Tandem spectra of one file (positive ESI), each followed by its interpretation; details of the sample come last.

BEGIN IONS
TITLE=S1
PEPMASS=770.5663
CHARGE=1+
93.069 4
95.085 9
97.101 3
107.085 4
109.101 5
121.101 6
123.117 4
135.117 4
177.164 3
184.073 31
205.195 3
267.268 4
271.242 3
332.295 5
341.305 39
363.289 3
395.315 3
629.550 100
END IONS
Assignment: Composition C43H81NO8P+; not identified further. tR 22.1 min.
Peak assignments: 93.069 = C7H9+; 95.085 = C7H11+; 109.101 = C8H13+; 121.101 = C9H13+; 135.117 = C10H15+; 184.073 = C5H15NO4P+; 267.268 = C18H35O+; 332.295 = C22H38NO+; 341.305 = C21H41O3+; 629.550 = C41H73O4+

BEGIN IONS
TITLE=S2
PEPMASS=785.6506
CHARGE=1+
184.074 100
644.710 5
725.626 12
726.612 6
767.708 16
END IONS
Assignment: Level 3: SM 40:2;O2 | C45H89N2O6P | [M+H]+. tR 22.3 min.

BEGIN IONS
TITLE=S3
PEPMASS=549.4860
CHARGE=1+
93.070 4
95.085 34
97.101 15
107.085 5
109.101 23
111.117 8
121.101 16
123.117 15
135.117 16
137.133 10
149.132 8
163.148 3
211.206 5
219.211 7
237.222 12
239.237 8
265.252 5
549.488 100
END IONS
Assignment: Composition C35H65O4+; not identified further. Class: Glycerolipids. tR 22.3 min.
Peak assignments: 93.070 = C7H9+; 95.085 = C7H11+; 97.101 = C7H13+; 107.085 = C8H11+; 109.101 = C8H13+; 111.117 = C8H15+; 121.101 = C9H13+; 123.117 = C9H15+; 135.117 = C10H15+; 137.133 = C10H17+; 149.132 = C11H17+; 163.148 = C12H19+; 211.206 = C14H27O+; 219.211 = C16H27+; 237.222 = C16H29O+; 239.237 = C16H31O+; 265.252 = C18H33O+; 549.488 = C35H65O4+ (precursor)

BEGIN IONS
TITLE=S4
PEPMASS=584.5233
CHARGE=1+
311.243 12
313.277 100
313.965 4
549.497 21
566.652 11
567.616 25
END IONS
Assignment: Composition C35H70NO5+; not identified further. tR 22.5 min.
Peak assignments: 313.277 = C22H35N+•

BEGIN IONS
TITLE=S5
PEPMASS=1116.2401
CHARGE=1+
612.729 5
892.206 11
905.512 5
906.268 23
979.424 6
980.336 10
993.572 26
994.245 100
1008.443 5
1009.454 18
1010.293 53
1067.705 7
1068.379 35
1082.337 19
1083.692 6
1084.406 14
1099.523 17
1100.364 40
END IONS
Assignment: No confident match or formula. tR 23.1 min.

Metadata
Source: Homo sapiens
Instrument: LTQ Orbitrap Velos
Method: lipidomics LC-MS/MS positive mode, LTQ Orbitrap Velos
Time: 48 h
Material: hepatocarcinoma cell line cells
Extract: chloroform/methanol lipid phase (MPLEx)
Treatment: Ebola virus infection
Study: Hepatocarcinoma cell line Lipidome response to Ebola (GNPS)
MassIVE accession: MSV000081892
